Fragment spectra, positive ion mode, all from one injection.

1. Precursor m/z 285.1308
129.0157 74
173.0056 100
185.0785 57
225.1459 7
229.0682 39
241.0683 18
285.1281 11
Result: C12H22NaO6+; most likely C12H22O6 as [M+Na]+. No structure assigned. Confidence 0.98. Retention 9.6 min.
Fragment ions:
  285.1281 precursor
  241.0683 C9H14NaO6+
  229.0682 C8H14NaO6+
  185.0785 C7H14NaO4+
  173.0056 C4H6NaO6+
  129.0157 C3H6NaO4+

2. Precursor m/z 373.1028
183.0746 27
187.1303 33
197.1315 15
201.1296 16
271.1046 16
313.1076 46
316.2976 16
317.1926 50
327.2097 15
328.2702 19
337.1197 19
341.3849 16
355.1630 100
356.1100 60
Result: No confident match or formula. Retention 8.1 min.

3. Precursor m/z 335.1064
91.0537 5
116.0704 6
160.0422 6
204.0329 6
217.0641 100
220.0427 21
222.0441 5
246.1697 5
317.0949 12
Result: Level 3: C16H18N2O4S | [M+H]+ | Penicillin G or isomer | CC1(C)SC2C(N=C(O)Cc3ccccc3)C(=O)N2C1C(=O)O. (Organic acids and derivatives / Carboxylic acids and derivatives). Retention 3.8 min.
Fragment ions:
  317.0949 C16H17N2O3S+
  220.0427 C11H10NO2S+
  217.0641 C8H13N2O3S+
  160.0422 C6H10NO2S+
  116.0704 C5H10NO2+
  91.0537 C7H7+

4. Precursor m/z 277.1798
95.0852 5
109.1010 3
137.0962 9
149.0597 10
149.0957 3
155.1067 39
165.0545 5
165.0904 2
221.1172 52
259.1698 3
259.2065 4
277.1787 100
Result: Composition C17H25O3+; not identified further. Confidence 0.97. Retention 10.9 min.
Fragment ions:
  277.1787 precursor
  259.1698 C17H23O2+
  221.1172 C13H17O3+
  165.0904 C10H13O2+
  165.0545 C9H9O3+
  155.1067 C9H15O2+
  149.0957 C10H13O+
  149.0597 C9H9O2+
  137.0962 C9H13O+
  109.1010 C8H13+
  95.0852 C7H11+

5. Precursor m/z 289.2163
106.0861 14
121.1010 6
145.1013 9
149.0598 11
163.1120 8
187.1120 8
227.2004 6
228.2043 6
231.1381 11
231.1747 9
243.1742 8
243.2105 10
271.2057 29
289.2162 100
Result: Composition C19H29O2+; not identified further. Confidence 1.00. Retention 10.9 min.
Fragment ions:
  289.2162 precursor
  271.2057 C19H27O+
  243.2105 C18H27+
  243.1742 C17H23O+
  231.1747 C16H23O+
  231.1381 C15H19O2+
  187.1120 C13H15O+
  163.1120 C11H15O+
  149.0598 C9H9O2+
  145.1013 C11H13+
  121.1010 C9H13+

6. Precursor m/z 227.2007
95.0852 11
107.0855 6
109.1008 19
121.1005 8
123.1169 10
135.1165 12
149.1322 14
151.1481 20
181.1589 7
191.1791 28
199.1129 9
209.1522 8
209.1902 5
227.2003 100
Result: Composition C14H27O2+; not identified further. Confidence 1.00. Retention 9.1 min.
Fragment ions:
  227.2003 precursor
  209.1902 C14H25O+
  191.1791 C14H23+
  181.1589 C12H21O+
  151.1481 C11H19+
  149.1322 C11H17+
  123.1169 C9H15+
  121.1005 C9H13+
  109.1008 C8H13+
  107.0855 C8H11+
  95.0852 C7H11+

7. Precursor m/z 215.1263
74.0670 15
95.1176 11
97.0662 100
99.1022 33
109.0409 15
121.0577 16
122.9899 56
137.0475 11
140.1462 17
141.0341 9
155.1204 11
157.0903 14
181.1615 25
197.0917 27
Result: No confident match or formula. Retention 3.9 min.

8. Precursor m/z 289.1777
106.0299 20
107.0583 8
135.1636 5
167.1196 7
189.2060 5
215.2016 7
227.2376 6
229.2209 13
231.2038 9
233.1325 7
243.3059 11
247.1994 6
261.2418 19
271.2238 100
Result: Unknown. Retention 8.6 min.

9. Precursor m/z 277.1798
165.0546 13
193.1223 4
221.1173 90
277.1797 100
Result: Composition C17H25O3+; not identified further. Confidence 1.00. Retention 9.9 min.
Fragment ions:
  277.1797 precursor
  221.1173 C13H17O3+
  193.1223 C12H17O2+
  165.0546 C9H9O3+

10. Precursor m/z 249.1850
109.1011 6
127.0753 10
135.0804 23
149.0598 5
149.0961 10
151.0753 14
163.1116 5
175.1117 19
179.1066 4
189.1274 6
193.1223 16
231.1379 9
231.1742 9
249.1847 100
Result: Composition C16H25O2+; not identified further. Confidence 1.00. Retention 8.4 min.
Fragment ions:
  249.1847 precursor
  231.1742 C16H23O+
  193.1223 C12H17O2+
  189.1274 C13H17O+
  179.1066 C11H15O2+
  175.1117 C12H15O+
  163.1116 C11H15O+
  151.0753 C9H11O2+
  149.0961 C10H13O+
  149.0598 C9H9O2+
  135.0804 C9H11O+
  127.0753 C7H11O2+
  109.1011 C8H13+

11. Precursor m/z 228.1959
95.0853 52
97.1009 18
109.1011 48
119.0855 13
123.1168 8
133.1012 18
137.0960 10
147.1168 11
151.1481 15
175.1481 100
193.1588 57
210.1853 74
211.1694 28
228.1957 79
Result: Composition C13H26NO2+; not identified further. Class: Fatty Acyls. Confidence 1.00. Retention 6.4 min.
Fragment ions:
  228.1957 precursor
  211.1694 C13H23O2+
  210.1853 C13H24NO+
  193.1588 C13H21O+
  175.1481 C13H19+
  151.1481 C11H19+
  147.1168 C11H15+
  133.1012 C10H13+
  123.1168 C9H15+
  119.0855 C9H11+
  109.1011 C8H13+
  97.1009 C7H13+
  95.0853 C7H11+

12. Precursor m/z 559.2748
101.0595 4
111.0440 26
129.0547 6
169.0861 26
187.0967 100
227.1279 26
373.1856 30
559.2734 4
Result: Precursor ion composition C27H43O12+; no structure assigned. Retention 8.3 min.
Fragment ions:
  559.2734 precursor
  373.1856 C18H29O8+
  227.1279 C12H19O4+
  187.0967 C9H15O4+
  169.0861 C9H13O3+
  129.0547 C6H9O3+
  111.0440 C6H7O2+
  101.0595 C5H9O2+

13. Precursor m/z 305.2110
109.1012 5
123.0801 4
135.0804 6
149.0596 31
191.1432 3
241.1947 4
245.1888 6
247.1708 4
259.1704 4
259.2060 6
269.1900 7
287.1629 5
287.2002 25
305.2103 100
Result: Composition C19H29O3+; not identified further. Confidence 1.00. Retention 10.8 min.
Fragment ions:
  305.2103 precursor
  287.2002 C19H27O2+
  269.1900 C19H25O+
  259.2060 C18H27O+
  245.1888 C17H25O+
  241.1947 C18H25+
  191.1432 C13H19O+
  149.0596 C9H9O2+
  135.0804 C9H11O+
  123.0801 C8H11O+
  109.1012 C8H13+

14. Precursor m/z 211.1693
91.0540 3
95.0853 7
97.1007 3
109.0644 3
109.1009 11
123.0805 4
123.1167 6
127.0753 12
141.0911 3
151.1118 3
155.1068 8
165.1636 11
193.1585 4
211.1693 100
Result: C13H23O2+; most likely C13H22O2 as [M+H]+. No structure assigned. Confidence 0.97. Retention 12.2 min.
Structure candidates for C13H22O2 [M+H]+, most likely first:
  2-heptyl-3,4-dimethyl-2H-furan-5-one, CCCCCCCC1OC(=O)C(C)=C1C 0.17
  5-methyl-3-(5-methylheptyl)furan-2(5H)-one, CCC(C)CCCCC1=CC(C)OC1=O 0.04
  3-nonylideneoxolan-2-one, CCCCCCCCC=C1CCOC1=O 0.03
  something else 0.76
Fragment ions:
  211.1693 precursor
  193.1585 C13H21O+
  165.1636 C12H21+
  155.1068 C9H15O2+
  151.1118 C10H15O+
  141.0911 C8H13O2+
  127.0753 C7H11O2+
  123.1167 C9H15+
  123.0805 C8H11O+
  109.1009 C8H13+
  109.0644 C7H9O+
  97.1007 C7H13+
  95.0853 C7H11+
  91.0540 C7H7+

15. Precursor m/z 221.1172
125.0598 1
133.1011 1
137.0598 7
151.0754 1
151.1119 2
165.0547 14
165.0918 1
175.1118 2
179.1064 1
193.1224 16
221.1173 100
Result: Composition C13H17O3+; not identified further. Confidence 1.00. Retention 10.3 min.
Fragment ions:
  221.1173 precursor
  193.1224 C12H17O2+
  179.1064 C11H15O2+
  175.1118 C12H15O+
  165.0918 C10H13O2+
  165.0547 C9H9O3+
  151.1119 C10H15O+
  151.0754 C9H11O2+
  137.0598 C8H9O2+
  133.1011 C10H13+
  125.0598 C7H9O2+

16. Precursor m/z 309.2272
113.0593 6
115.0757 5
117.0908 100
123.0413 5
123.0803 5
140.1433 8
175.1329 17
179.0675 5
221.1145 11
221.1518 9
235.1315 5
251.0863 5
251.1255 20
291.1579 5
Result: C15H33O6+; most likely C15H32O6 as [M+H]+. No structure assigned. Confidence 0.95. Retention 4.6 min.
Structure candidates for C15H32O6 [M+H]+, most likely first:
  PPG (5), CC(O)COC(C)COC(C)COC(C)COC(C)CO 0.26
  OCCCOCCCOCCCOCCCOCCCO 0.06
  CC(O)COCC(C)OC(C)COCC(C)OC(C)CO 0.05
  COC(C)COCC(C)OCCOC(C)COCC(C)O 0.03
  something else 0.60
Fragment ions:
  175.1329 C9H19O3+
  123.0803 C8H11O+
  117.0908 C6H13O2+
  115.0757 C6H11O2+
  113.0593 C6H9O2+

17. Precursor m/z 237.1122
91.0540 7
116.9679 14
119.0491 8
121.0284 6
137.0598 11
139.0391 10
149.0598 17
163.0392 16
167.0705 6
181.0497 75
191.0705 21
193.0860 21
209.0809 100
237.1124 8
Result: C13H17O4+; most likely C13H16O4 as [M+H]+. No structure assigned. Confidence 0.75. Retention 7.8 min.
Fragment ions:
  237.1124 precursor
  209.0809 C11H13O4+
  193.0860 C11H13O3+
  191.0705 C11H11O3+
  181.0497 C9H9O4+
  167.0705 C9H11O3+
  163.0392 C9H7O3+
  149.0598 C9H9O2+
  139.0391 C7H7O3+
  137.0598 C8H9O2+
  121.0284 C7H5O2+
  119.0491 C8H7O+
  91.0540 C7H7+

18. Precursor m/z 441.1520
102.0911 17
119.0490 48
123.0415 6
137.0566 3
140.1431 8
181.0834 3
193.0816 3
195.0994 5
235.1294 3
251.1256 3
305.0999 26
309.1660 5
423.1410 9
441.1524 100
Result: C22H26NaO8+; most likely C22H26O8 as [M+Na]+. No structure assigned. Class: Benzene and substituted derivatives. Confidence 0.91. Retention 5.6 min.
Structure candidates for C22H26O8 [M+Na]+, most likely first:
  Cc1ccc(C(=O)OCC(O)C(O)C(O)C(O)COC(=O)c2ccc(C)cc2)cc1 (in silico) 0.13
  O=C(Cc1ccccc1)OCC(O)C(O)C(O)C(O)COC(=O)Cc1ccccc1 0.03
  something else 0.84
Fragment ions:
  441.1524 precursor
  423.1410 C22H24NaO7+
  305.0999 C14H18NaO6+
  251.1256 C12H20NaO4+
  235.1294 C12H20NaO3+
  195.0994 C9H16NaO3+
  181.0834 C8H14NaO3+
  137.0566 C6H10NaO2+
  123.0415 C5H8NaO2+
  119.0490 C8H7O+

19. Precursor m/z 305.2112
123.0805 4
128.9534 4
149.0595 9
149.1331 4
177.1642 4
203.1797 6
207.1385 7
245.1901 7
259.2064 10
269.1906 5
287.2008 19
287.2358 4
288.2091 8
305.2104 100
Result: Composition C19H29O3+; not identified further. Confidence 0.99. Retention 12.1 min.
Fragment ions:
  305.2104 precursor
  288.2091 C19H28O2+•
  287.2008 C19H27O2+
  269.1906 C19H25O+
  259.2064 C18H27O+
  245.1901 C17H25O+
  207.1385 C13H19O2+
  203.1797 C15H23+
  177.1642 C13H21+
  149.1331 C11H17+
  149.0595 C9H9O2+
  123.0805 C8H11O+

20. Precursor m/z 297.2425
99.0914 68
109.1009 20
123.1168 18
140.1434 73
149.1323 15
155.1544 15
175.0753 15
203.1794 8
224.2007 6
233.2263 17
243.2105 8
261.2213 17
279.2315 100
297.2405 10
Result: Composition C18H33O3+; not identified further. Confidence 0.99. Retention 10.1 min.
Fragment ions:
  297.2405 precursor
  279.2315 C18H31O2+
  261.2213 C18H29O+
  243.2105 C18H27+
  233.2263 C17H29+
  203.1794 C15H23+
  149.1323 C11H17+
  123.1168 C9H15+
  109.1009 C8H13+

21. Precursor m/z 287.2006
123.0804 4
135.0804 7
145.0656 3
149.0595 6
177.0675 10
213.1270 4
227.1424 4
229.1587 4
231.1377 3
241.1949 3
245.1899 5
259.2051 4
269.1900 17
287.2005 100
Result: Composition C19H27O2+; not identified further. Confidence 1.00. Retention 10.4 min.
Fragment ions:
  287.2005 precursor
  269.1900 C19H25O+
  259.2051 C18H27O+
  245.1899 C17H25O+
  241.1949 C18H25+
  231.1377 C15H19O2+
  229.1587 C16H21O+
  227.1424 C16H19O+
  213.1270 C15H17O+
  149.0595 C9H9O2+
  145.0656 C10H9O+
  135.0804 C9H11O+
  123.0804 C8H11O+

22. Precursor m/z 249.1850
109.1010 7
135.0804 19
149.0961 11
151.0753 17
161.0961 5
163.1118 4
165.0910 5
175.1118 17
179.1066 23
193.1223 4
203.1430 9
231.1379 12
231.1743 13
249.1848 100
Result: Composition C16H25O2+; not identified further. Confidence 1.00. Retention 9.4 min.
Fragment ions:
  249.1848 precursor
  231.1743 C16H23O+
  203.1430 C14H19O+
  193.1223 C12H17O2+
  179.1066 C11H15O2+
  175.1118 C12H15O+
  165.0910 C10H13O2+
  163.1118 C11H15O+
  161.0961 C11H13O+
  151.0753 C9H11O2+
  149.0961 C10H13O+
  135.0804 C9H11O+
  109.1010 C8H13+

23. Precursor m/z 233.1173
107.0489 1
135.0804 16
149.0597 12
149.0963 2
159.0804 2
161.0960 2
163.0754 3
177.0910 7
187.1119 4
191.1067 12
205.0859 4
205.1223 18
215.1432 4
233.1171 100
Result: Composition C14H17O3+; not identified further. Confidence 0.99. Retention 8.0 min.
Fragment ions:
  233.1171 precursor
  205.1223 C13H17O2+
  205.0859 C12H13O3+
  191.1067 C12H15O2+
  187.1119 C13H15O+
  177.0910 C11H13O2+
  163.0754 C10H11O2+
  161.0960 C11H13O+
  159.0804 C11H11O+
  149.0963 C10H13O+
  149.0597 C9H9O2+
  135.0804 C9H11O+
  107.0489 C7H7O+

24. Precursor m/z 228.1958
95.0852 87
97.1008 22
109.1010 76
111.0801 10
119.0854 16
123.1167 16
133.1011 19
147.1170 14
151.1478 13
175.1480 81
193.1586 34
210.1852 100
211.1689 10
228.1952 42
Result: Composition C13H26NO2+; not identified further. Class: Fatty Acyls. Confidence 1.00. Retention 5.5 min.
Fragment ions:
  228.1952 precursor
  211.1689 C13H23O2+
  210.1852 C13H24NO+
  193.1586 C13H21O+
  175.1480 C13H19+
  151.1478 C11H19+
  147.1170 C11H15+
  133.1011 C10H13+
  123.1167 C9H15+
  119.0854 C9H11+
  111.0801 C7H11O+
  109.1010 C8H13+
  97.1008 C7H13+
  95.0852 C7H11+

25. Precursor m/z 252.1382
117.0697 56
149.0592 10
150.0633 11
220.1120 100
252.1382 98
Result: Composition C17H18NO+; not identified further. Confidence 0.99. Retention 9.5 min.
Fragment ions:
  252.1382 precursor
  220.1120 C16H14N+
  117.0697 C9H9+

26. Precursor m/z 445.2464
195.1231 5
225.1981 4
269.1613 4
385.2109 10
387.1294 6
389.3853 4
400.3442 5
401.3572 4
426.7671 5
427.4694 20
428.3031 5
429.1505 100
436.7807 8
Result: Not annotated. Retention 8.9 min.

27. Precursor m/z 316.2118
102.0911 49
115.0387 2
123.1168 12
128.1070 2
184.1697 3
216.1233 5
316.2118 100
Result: C16H30NO5+; most likely C16H29NO5 as [M+H]+. No structure assigned. Class: Fatty Acyls. Confidence 0.89. Retention 4.6 min.
Structure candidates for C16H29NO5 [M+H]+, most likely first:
  COC(=O)CCC(=O)OCCN1C(C)(C)CC(O)CC1(C)C 0.11
  CC1(C)CC(OC(=O)CCCC(=O)O)CC(C)(C)N1CCO (in silico) 0.03
  COC(=O)CCC(=O)OC1CC(C)(C)N(CCO)C(C)(C)C1 (in silico) 0.03
  something else 0.83
Fragment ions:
  316.2118 precursor
  216.1233 C10H18NO4+
  184.1697 C11H22NO+
  128.1070 C7H14NO+
  123.1168 C9H15+
  115.0387 C5H7O3+
  102.0911 C5H12NO+

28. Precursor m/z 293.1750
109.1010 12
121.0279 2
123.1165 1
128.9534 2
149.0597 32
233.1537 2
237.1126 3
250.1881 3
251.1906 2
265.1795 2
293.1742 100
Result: Composition C17H25O4+; not identified further. Confidence 1.00. Retention 11.9 min.
Fragment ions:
  293.1742 precursor
  265.1795 C16H25O3+
  237.1126 C13H17O4+
  233.1537 C15H21O2+
  149.0597 C9H9O2+
  123.1165 C9H15+
  121.0279 C7H5O2+
  109.1010 C8H13+

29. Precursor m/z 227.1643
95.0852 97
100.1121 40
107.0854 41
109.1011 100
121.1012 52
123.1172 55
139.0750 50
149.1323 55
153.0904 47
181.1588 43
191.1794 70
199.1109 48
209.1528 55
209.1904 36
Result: C13H23O3+; most likely C13H22O3 as [M+H]+. No structure assigned. Confidence 0.92. Retention 10.2 min.
Fragment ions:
  209.1528 C13H21O2+
  181.1588 C12H21O+
  153.0904 C9H13O2+
  149.1323 C11H17+
  139.0750 C8H11O2+
  123.1172 C9H15+
  121.1012 C9H13+
  109.1011 C8H13+
  107.0854 C8H11+
  95.0852 C7H11+

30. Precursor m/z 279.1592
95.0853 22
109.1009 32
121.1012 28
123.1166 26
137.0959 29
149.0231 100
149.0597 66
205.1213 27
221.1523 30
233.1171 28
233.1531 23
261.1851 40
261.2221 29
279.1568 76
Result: C16H23O4+; most likely C16H22O4 as [M+H]+. No structure assigned. Class: Benzene and substituted derivatives. Confidence 0.92. Retention 9.1 min.
Structure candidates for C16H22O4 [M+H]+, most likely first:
  Dibutyl terephthalate, CCCCOC(=O)c1ccc(C(=O)OCCCC)cc1 0.07
  Dibutyl phthalate, CCCCOC(=O)c1ccccc1C(=O)OCCCC 0.03
  something else 0.90
Fragment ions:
  279.1568 precursor
  233.1531 C15H21O2+
  233.1171 C14H17O3+
  205.1213 C13H17O2+
  149.0597 C9H9O2+
  149.0231 C8H5O3+
  137.0959 C9H13O+
  123.1166 C9H15+
  121.1012 C9H13+
  109.1009 C8H13+
  95.0853 C7H11+

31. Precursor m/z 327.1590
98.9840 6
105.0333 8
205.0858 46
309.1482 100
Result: Composition C20H23O4+; not identified further. Confidence 1.00. Retention 10.7 min.
Fragment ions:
  309.1482 C20H21O3+
  205.0858 C12H13O3+
  105.0333 C7H5O+

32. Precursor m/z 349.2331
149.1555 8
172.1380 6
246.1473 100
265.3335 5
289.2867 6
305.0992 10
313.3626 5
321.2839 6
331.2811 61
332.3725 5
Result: Unknown. Retention 11.2 min.

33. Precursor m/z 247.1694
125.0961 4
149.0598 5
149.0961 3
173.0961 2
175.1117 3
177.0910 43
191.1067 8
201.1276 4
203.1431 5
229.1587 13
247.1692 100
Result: Composition C16H23O2+; not identified further. Confidence 1.00. Retention 11.8 min.
Fragment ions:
  247.1692 precursor
  229.1587 C16H21O+
  203.1431 C14H19O+
  201.1276 C14H17O+
  191.1067 C12H15O2+
  177.0910 C11H13O2+
  175.1117 C12H15O+
  173.0961 C12H13O+
  149.0961 C10H13O+
  149.0598 C9H9O2+
  125.0961 C8H13O+

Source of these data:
Organism or sample type: Homo sapiens
MS platform: LTQ Orbitrap Velos
Sample metadata: material: primary lung fibroblasts; treatment: mock infection (no virus); method: lipidomics LC-MS/MS, positive mode, HSS T3, LTQ Orbitrap Velos; time: 36 h
Title: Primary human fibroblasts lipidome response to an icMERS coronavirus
